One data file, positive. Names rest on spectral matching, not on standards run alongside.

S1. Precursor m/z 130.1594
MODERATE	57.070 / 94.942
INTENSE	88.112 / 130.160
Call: Composition C8H20N+; not identified further. Class: Organonitrogen compounds. tR 3.0 min. CE 30.
Peak assignments: 57.070 C4H9+ (loss of C4H11N) | 88.112 C5H14N+ (loss of C3H6) | 130.160 C8H20N+ precursor

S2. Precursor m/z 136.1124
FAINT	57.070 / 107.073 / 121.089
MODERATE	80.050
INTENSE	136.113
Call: Composition C9H14N+; not identified further. tR 3.0 min. CE 30.
Peak assignments: 57.070 C4H9+ (loss of C5H5N) | 80.050 C5H6N+ (loss of C4H8) | 121.089 C8H11N+• | 136.113 C9H14N+ precursor

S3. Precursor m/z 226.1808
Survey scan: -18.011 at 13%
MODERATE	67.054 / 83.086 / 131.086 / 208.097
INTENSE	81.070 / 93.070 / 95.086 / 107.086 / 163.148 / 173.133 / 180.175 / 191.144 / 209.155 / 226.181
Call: Composition C13H24NO2+; not identified further. tR 3.0 min. CE 30.
Peak assignments: 67.054 C5H7+ | 81.070 C6H9+ | 83.086 C6H11+ | 93.070 C7H9+ | 95.086 C7H11+ | 107.086 C8H11+ | 131.086 C10H11+ (loss of C3H13NO2) | 163.148 C12H19+ (loss of CH5NO2) | 173.133 C13H17+ (loss of 2 H2O + NH3) | 180.175 C12H22N+ (loss of CH2O2) | 191.144 C13H19O+ (loss of H2O + NH3) | 209.155 C13H21O2+ (loss of NH3) | 226.181 C13H24NO2+ precursor

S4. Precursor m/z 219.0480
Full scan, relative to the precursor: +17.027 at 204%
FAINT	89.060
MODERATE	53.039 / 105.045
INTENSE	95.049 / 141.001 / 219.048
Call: C12H11O2S+; most likely C12H10O2S as [M+H]+. No structure assigned. Class: Benzene and substituted derivatives. tR 3.0 min. CE 30.
Peak assignments: 53.039 C4H5+ | 95.049 C6H7O+ | 141.001 C6H5O2S+ (loss of C6H6) | 219.048 C12H11O2S+ precursor
Possible structures for C12H10O2S [M+H]+ (probability): Diphenylsulfone, O=S(=O)(c1ccccc1)c1ccccc1: 0.45 | not listed: 0.55

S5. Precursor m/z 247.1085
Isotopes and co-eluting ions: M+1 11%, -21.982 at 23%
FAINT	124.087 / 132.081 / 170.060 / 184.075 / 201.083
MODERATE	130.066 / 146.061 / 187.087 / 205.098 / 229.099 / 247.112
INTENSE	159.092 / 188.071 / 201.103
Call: [M+H]+ of N-Acetyltryptophan (C13H14N2O3); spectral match. c12ccccc1[nH]cc2CC(N=C(C)O)C(=O)O. Belongs to Organic acids and derivatives / Carboxylic acids and derivatives. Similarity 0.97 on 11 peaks. tR 3.0 min. CE 30.
Peak assignments: 130.066 C9H8N+ indolylmethyl (quinolinium) | 132.081 C9H10N+ from *Cc1c[nH]c2ccccc12 | 146.061 C9H8NO+ | 159.092 C10H11N2+ tryptophan immonium | 170.060 C11H8NO+ (loss of C2H7NO2) | 184.075 C12H10NO+ (loss of CH5NO2) | 187.087 C11H11N2O+ (loss of C2H4O2) | 188.071 C11H10NO2+ from *C(Cc1c[nH]c2ccccc12)C(=O)O | 201.103 C12H13N2O+ (loss of CH2O2) | 205.098 C11H13N2O2+ (loss of C2H2O)

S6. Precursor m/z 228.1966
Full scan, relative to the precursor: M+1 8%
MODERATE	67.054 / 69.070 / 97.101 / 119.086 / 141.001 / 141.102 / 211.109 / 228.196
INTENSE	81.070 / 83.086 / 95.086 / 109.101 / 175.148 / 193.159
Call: Composition C13H26NO2+; not identified further. Class: Fatty Acyls. tR 3.0 min. CE 30.
Peak assignments: 67.054 C5H7+ | 69.070 C5H9+ | 81.070 C6H9+ | 83.086 C6H11+ | 95.086 C7H11+ | 97.101 C7H13+ | 109.101 C8H13+ | 119.086 C9H11+ | 175.148 C13H19+ (loss of 2 H2O + NH3) | 193.159 C13H21O+ (loss of H2O + NH3) | 228.196 C13H26NO2+ precursor

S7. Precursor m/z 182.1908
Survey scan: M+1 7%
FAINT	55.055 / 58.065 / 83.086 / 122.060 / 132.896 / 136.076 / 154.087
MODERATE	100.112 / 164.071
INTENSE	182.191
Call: Composition C12H24N+; not identified further. tR 3.0 min. CE 30.
Peak assignments: 55.055 C4H7+ | 58.065 C3H8N+ | 83.086 C6H11+ (loss of C6H13N) | 100.112 C6H14N+ (loss of C6H10) | 182.191 C12H24N+ precursor

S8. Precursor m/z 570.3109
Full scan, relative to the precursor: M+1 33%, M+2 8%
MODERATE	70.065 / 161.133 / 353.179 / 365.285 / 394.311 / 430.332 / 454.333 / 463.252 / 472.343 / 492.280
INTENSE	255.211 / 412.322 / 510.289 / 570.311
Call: C29H48NO8S+; most likely C29H47NO8S as [M+H]+. No structure assigned. Class: Steroids and steroid derivatives. tR 3.0 min. CE 30.
Peak assignments: 70.065 C4H8N+ | 161.133 C12H17+ | 255.211 C19H27+ | 353.179 C19H29O4S+ | 365.285 C26H37O+ | 394.311 C27H40NO+ | 412.322 C27H42NO2+ | 430.332 C27H44NO3+ | 463.252 C26H39O5S+ | 472.343 C29H46NO4+ (loss of H2O4S) | 492.280 C27H42NO5S+ (loss of C2H6O3) | 510.289 C27H44NO6S+ (loss of C2H4O2) | 570.311 C29H48NO8S+ precursor

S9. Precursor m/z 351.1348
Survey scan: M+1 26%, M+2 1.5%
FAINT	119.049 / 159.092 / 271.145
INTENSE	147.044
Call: C20H19N2O4+; most likely C20H18N2O4 as [M+H]+. No structure assigned. tR 3.0 min. CE 30.
Peak assignments: 147.044 C9H7O2+
Possible structures for C20H18N2O4 [M+H]+ (probability): O=C(C=Cc1ccc(O)cc1)NC(Cc1c[nH]c2ccccc12)C(=O)O: 0.38 | not listed: 0.62

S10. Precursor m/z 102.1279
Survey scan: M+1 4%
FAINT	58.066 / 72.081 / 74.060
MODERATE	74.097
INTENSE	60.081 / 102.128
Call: Composition C6H16N+; not identified further. Class: Organonitrogen compounds. tR 3.0 min. CE 30.
Peak assignments: 58.066 C3H8N+ (loss of C3H8) | 60.081 C3H10N+ (loss of C3H6) | 74.097 C4H12N+ (loss of C2H4) | 102.128 C6H16N+ precursor

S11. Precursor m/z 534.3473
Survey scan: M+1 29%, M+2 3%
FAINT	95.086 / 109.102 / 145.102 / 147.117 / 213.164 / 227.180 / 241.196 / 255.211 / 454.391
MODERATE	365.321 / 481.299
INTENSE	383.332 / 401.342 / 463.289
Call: C27H52NO7S+; most likely C27H48O7S as [M+NH4]+. No structure assigned. Class: Steroids and steroid derivatives. tR 3.0 min. CE 30.
Peak assignments: 147.117 C11H15+ | 213.164 C16H21+ | 241.196 C18H25+ | 255.211 C19H27+ | 454.391 C27H52NO4+ (loss of SO3) | 463.289 C27H43O4S+ (loss of H9NO3) | 481.299 C27H45O5S+ (loss of 2 H2O + NH3)
Possible structures for C27H48O7S [M+NH4]+ (probability): CC(CCCC(C)C1CCC2C3C(O)CC4CC(O)CCC4(C)C3CC(O)C12C)COS(=O)(=O)O (in silico): 0.13 | not listed: 0.87

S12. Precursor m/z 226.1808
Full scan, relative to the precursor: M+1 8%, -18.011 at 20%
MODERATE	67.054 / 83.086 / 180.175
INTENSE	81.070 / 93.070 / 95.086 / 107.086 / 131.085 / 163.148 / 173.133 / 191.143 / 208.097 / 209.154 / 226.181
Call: Composition C13H24NO2+; not identified further. tR 3.0 min. CE 30.
Peak assignments: 67.054 C5H7+ | 81.070 C6H9+ | 83.086 C6H11+ | 93.070 C7H9+ | 95.086 C7H11+ | 107.086 C8H11+ | 131.085 C10H11+ (loss of C3H13NO2) | 163.148 C12H19+ (loss of CH5NO2) | 173.133 C13H17+ (loss of 2 H2O + NH3) | 180.175 C12H22N+ (loss of CH2O2) | 191.143 C13H19O+ (loss of H2O + NH3) | 209.154 C13H21O2+ (loss of NH3) | 226.181 C13H24NO2+ precursor

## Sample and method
Organism: Homo sapiens
Instrument: Thermo Q Exactive Plus Orbitrap
Method: HILIC, positive mode
Time: time point 11
Material: jejunum lumen supernatant
Run details: factor: Time point 11
Data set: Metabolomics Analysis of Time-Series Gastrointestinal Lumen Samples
